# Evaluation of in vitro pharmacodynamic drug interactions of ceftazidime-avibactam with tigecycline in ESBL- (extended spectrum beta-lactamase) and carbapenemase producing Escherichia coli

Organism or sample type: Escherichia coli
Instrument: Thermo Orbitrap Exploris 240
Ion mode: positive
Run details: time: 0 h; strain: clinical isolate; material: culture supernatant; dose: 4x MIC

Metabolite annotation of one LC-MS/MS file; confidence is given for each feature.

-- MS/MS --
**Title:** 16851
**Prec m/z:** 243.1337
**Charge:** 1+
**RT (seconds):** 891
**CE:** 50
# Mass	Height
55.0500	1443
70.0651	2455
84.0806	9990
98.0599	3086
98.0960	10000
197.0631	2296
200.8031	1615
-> Ion formula C11H19N2O4+; adduct and structure open.
Peak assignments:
- m/z 70.0651 C4H8N+
- m/z 84.0806 C5H10N+
- m/z 98.0599 C5H8NO+
- m/z 98.0960 C6H12N+

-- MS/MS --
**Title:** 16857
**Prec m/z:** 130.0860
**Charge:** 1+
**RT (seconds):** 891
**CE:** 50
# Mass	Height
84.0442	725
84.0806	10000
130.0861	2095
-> Ion formula C6H12NO2+; adduct and structure open. Likely class: Carboxylic acids and derivatives. May be an in-source fragment.
Peak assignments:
- m/z 84.0442 C4H6NO+
- m/z 84.0806 C5H10N+
- m/z 130.0861 precursor

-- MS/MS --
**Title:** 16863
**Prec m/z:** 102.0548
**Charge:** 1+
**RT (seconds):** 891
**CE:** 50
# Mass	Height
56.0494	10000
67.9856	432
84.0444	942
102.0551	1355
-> Ion formula C4H8NO2+; adduct and structure open. May be an in-source fragment.
Peak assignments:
- m/z 56.0494 C3H6N+
- m/z 84.0444 C4H6NO+
- m/z 102.0551 precursor

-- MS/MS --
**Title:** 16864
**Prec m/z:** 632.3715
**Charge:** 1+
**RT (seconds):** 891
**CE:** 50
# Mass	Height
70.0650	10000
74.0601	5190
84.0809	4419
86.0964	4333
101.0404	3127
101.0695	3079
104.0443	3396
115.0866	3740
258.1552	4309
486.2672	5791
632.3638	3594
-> C26H50N9O9+; most likely C26H49N9O9 as [M+H]+. No structure assigned. Likely class: Carboxylic acids and derivatives.
Peak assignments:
- m/z 70.0650 C4H8N+
- m/z 74.0601 C3H8NO+
- m/z 84.0809 C5H10N+
- m/z 86.0964 C5H12N+
- m/z 115.0866 C5H11N2O+
- m/z 258.1552 C10H20N5O3+
- m/z 486.2672 C20H36N7O7+

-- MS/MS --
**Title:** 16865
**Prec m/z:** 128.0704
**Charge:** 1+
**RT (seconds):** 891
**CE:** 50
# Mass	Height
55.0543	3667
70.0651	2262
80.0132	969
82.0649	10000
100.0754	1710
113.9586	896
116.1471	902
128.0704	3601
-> Ion formula C6H10NO2+; adduct and structure open.
Peak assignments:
- m/z 55.0543 C4H7+
- m/z 70.0651 C4H8N+
- m/z 80.0132 C4H2NO+
- m/z 82.0649 C5H8N+
- m/z 100.0754 C5H10NO+
- m/z 128.0704 precursor

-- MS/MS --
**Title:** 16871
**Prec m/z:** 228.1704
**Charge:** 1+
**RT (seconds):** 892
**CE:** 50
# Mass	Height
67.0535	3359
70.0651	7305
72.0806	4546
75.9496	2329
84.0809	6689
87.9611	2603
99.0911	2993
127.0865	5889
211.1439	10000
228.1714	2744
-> Ion formula C11H22N3O2+; adduct and structure open.
Peak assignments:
- m/z 67.0535 C5H7+
- m/z 70.0651 C4H8N+
- m/z 72.0806 C4H10N+
- m/z 84.0809 C5H10N+
- m/z 99.0911 C5H11N2+
- m/z 127.0865 C6H11N2O+
- m/z 211.1439 C11H19N2O2+
- m/z 228.1714 precursor

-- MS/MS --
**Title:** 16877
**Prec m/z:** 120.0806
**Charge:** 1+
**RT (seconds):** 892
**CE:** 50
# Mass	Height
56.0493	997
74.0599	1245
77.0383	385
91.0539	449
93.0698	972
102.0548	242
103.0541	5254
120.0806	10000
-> Ion formula C8H10N+; adduct and structure open. May be an in-source fragment.
Peak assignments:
- m/z 56.0493 C3H6N+
- m/z 77.0383 C6H5+
- m/z 91.0539 C7H7+
- m/z 93.0698 C7H9+
- m/z 103.0541 C8H7+
- m/z 120.0806 precursor

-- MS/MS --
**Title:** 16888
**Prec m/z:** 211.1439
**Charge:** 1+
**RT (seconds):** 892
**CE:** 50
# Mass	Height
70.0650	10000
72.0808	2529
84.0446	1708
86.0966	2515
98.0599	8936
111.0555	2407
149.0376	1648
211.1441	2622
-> Ion formula C11H19N2O2+; adduct and structure open. Likely class: Carboxylic acids and derivatives.
Peak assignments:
- m/z 70.0650 C4H8N+
- m/z 72.0808 C4H10N+
- m/z 84.0446 C4H6NO+
- m/z 86.0966 C5H12N+
- m/z 98.0599 C5H8NO+
- m/z 111.0555 C5H7N2O+
- m/z 211.1441 precursor

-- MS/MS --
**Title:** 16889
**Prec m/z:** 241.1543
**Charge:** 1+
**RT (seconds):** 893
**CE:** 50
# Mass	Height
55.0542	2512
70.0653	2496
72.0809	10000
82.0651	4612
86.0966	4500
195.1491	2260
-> Ion formula C12H21N2O3+; adduct and structure open. Likely class: Carboxylic acids and derivatives.
Peak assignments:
- m/z 55.0542 C4H7+
- m/z 70.0653 C4H8N+
- m/z 72.0809 C4H10N+
- m/z 82.0651 C5H8N+
- m/z 86.0966 C5H12N+
- m/z 195.1491 C11H19N2O+

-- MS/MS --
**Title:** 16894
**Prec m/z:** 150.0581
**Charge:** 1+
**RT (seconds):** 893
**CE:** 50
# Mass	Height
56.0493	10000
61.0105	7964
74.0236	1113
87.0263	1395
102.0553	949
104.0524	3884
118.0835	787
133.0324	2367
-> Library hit: Methionine; C5H11NO2S; [M+H]+; CSCCC(N)C(=O)O. Stereochemistry is not determined. Belongs to Organic acids and derivatives > Carboxylic acids and derivatives.
Peak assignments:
- m/z 56.0493 C3H6N+
- m/z 61.0105 C2H5S+
- m/z 74.0236 C2H4NO2+
- m/z 87.0263 C4H7S+
- m/z 102.0553 C4H8NO2+
- m/z 104.0524 C4H10NS+
- m/z 133.0324 C5H9O2S+

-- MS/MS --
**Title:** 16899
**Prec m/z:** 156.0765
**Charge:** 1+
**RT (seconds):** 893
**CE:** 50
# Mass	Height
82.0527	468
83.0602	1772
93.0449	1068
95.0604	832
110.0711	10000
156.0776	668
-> [M+H]+ of histidine (C6H9N3O2); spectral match. NC(Cc1cnc[nH]1)C(=O)O A positional isomer or stereoisomer could give the same spectrum. Compound class: Organic acids and derivatives > Carboxylic acids and derivatives.
Peak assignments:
- m/z 83.0602 C4H7N2+ (piece *Cc1cnc[nH]1)
- m/z 93.0449 C5H5N2+
- m/z 95.0604 C5H7N2+
- m/z 110.0711 C5H8N3+ histidine immonium
- m/z 156.0776 precursor

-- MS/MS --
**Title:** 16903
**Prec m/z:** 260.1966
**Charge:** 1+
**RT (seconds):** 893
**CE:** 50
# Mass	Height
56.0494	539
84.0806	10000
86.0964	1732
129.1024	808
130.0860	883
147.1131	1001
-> H-Lys-Leu-OH, C12H25N3O3, [M+H]+, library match (level 2). SMILES CC(C)CC(NC(=O)C(N)CCCCN)C(=O)O Could also be Lysyl-Isoleucine (CCC(C)C(NC(=O)C(N)CCCCN)C(=O)O). Compound class: Organic acids and derivatives > Carboxylic acids and derivatives.
Peak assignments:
- m/z 56.0494 C3H6N+
- m/z 84.0806 C5H10N+
- m/z 86.0964 C5H12N+
- m/z 129.1024 C6H13N2O+
- m/z 130.0860 C6H12NO2+
- m/z 147.1131 C6H15N2O2+

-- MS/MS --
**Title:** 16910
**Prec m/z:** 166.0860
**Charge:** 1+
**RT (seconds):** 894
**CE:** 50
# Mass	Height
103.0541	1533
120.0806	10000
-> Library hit: Phenylalanine; C9H11NO2; [M+H]+; NC(Cc1ccccc1)C(=O)O. Class: Carboxylic acids and derivatives.
Peak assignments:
- m/z 103.0541 C8H7+
- m/z 120.0806 C8H10N+

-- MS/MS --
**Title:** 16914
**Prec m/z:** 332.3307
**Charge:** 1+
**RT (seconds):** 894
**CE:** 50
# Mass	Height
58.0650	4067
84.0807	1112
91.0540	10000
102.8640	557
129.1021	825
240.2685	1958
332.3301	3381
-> Ion formula C23H42N+; adduct and structure open. Likely class: Benzene and substituted derivatives.
Peak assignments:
- m/z 58.0650 C3H8N+
- m/z 84.0807 C5H10N+
- m/z 91.0540 C7H7+
- m/z 240.2685 C16H34N+
- m/z 332.3301 precursor

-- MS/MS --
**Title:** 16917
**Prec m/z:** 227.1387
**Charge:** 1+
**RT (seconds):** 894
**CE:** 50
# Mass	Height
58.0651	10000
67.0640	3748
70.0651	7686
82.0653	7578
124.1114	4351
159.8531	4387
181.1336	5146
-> C11H19N2O3+; most likely C11H18N2O3 as [M+H]+. No structure assigned. Likely class: Carboxylic acids and derivatives.
Peak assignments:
- m/z 58.0651 C3H8N+
- m/z 70.0651 C4H8N+
- m/z 82.0653 C5H8N+
- m/z 124.1114 C8H14N+
- m/z 181.1336 C10H17N2O+

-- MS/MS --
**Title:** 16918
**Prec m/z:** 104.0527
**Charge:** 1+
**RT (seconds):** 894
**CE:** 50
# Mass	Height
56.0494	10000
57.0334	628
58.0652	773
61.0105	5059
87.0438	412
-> Ion formula C4H10NS+; adduct and structure open. May be an in-source fragment.
Peak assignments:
- m/z 56.0494 C3H6N+
- m/z 58.0652 C3H8N+
- m/z 61.0105 C2H5S+

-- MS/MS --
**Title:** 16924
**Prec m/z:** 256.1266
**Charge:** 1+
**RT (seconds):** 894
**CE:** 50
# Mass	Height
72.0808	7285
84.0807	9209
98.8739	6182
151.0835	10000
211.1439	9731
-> C9H19N3NaO4+; most likely C9H19N3O4 as [M+Na]+. No structure assigned. Likely class: Carboxylic acids and derivatives. This ion alone may not settle the call.
Peak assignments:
- m/z 72.0808 C4H10N+
- m/z 84.0807 C5H10N+
- m/z 151.0835 C6H12N2NaO+

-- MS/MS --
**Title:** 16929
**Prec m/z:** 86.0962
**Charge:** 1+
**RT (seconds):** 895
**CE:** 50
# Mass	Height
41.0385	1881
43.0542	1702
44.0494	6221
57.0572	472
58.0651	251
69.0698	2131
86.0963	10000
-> Ion formula C5H12N+; adduct and structure open. May be an in-source fragment.
Peak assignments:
- m/z 41.0385 C3H5+
- m/z 43.0542 C3H7+
- m/z 44.0494 C2H6N+
- m/z 58.0651 C3H8N+
- m/z 69.0698 C5H9+
- m/z 86.0963 precursor

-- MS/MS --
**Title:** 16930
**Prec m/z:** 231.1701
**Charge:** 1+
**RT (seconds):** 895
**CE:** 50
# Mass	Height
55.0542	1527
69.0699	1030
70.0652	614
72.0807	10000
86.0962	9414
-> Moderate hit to ValylIsoleucine, CC(CC)C(NC(=O)C(N)C(C)C)C(=O)O; C11H22N2O3 as [M+H]+. The formula is firmer than the structure. Belongs to Carboxylic acids and derivatives.
Peak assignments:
- m/z 55.0542 C4H7+
- m/z 70.0652 C4H8N+
- m/z 72.0807 C4H10N+
- m/z 86.0962 C5H12N+

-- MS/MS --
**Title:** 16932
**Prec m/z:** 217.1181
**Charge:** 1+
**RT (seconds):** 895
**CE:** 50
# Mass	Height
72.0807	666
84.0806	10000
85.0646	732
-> C9H17N2O4+; most likely C9H16N2O4 as [M+H]+. No structure assigned. Likely class: Carboxylic acids and derivatives.
Possible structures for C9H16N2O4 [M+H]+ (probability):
- 2,5-Bis(acetylamino)pentanoic acid, CC(=O)NCCCC(NC(C)=O)C(=O)O (0.05)
- 6-acetamido-2-formamidohexanoic acid, CC(=O)NCCCCC(NC=O)C(=O)O (0.04)
- 6-amino-2-(2-oxopropanoylamino)hexanoic acid, CC(=O)C(=O)NC(CCCCN)C(=O)O (in silico) (0.03)
- 2-acetamido-6-formamidohexanoic acid, CC(=O)NC(CCCCNC=O)C(=O)O (in silico) (0.03)
- none of these (0.85)
Peak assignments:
- m/z 72.0807 C4H10N+
- m/z 84.0806 C5H10N+
- m/z 85.0646 C5H9O+

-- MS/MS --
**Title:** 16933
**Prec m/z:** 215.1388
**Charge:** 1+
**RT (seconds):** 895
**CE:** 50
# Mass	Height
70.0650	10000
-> C10H19N2O3+; most likely C10H18N2O3 as [M+H]+. No structure assigned. Likely class: Carboxylic acids and derivatives.
Possible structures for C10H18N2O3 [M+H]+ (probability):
- H-Pro-Val-OH, CC(C)C(NC(=O)C1CCCN1)C(=O)O (0.23)
- none of these (0.77)
Peak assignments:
- m/z 70.0650 C4H8N+

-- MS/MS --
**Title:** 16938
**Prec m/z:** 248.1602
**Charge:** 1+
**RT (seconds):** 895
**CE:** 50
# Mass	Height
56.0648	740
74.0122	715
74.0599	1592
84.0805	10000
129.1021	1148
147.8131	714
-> C10H22N3O4+; most likely C10H21N3O4 as [M+H]+. No structure assigned. Likely class: Carboxylic acids and derivatives.
Possible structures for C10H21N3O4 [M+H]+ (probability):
- Lysyl threonine, CC(O)C(NC(=O)C(N)CCCCN)C(=O)O (0.30)
- Thr-Lys, CC(O)C(N)C(=O)NC(CCCCN)C(=O)O (0.05)
- none of these (0.65)
Peak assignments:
- m/z 74.0599 C3H8NO+
- m/z 84.0805 C5H10N+
- m/z 129.1021 C6H13N2O+

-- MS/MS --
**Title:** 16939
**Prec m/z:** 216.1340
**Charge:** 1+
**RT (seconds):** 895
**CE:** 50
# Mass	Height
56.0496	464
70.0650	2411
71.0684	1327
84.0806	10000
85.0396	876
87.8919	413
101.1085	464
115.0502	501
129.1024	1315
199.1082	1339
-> Ion formula C9H18N3O3+; adduct and structure open. Likely class: Carboxylic acids and derivatives. May be an in-source fragment.
Peak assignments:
- m/z 56.0496 C3H6N+
- m/z 70.0650 C4H8N+
- m/z 84.0806 C5H10N+
- m/z 85.0396 C3H5N2O+
- m/z 115.0502 C4H7N2O2+
- m/z 129.1024 C6H13N2O+
- m/z 199.1082 C9H15N2O3+

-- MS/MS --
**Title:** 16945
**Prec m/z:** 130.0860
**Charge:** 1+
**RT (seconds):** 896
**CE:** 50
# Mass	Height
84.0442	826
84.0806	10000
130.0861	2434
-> Ion formula C6H12NO2+; adduct and structure open. Likely class: Carboxylic acids and derivatives. May be an in-source fragment.
Peak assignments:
- m/z 84.0442 C4H6NO+
- m/z 84.0806 C5H10N+
- m/z 130.0861 precursor

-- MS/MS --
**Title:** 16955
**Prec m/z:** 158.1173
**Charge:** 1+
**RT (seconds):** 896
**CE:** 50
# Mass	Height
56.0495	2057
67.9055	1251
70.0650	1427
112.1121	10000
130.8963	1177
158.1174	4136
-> C8H16NO2+; most likely C8H15NO2 as [M+H]+. No structure assigned. Likely class: Carboxylic acids and derivatives.
Peak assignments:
- m/z 56.0495 C3H6N+
- m/z 70.0650 C4H8N+
- m/z 112.1121 C7H14N+
- m/z 158.1174 precursor
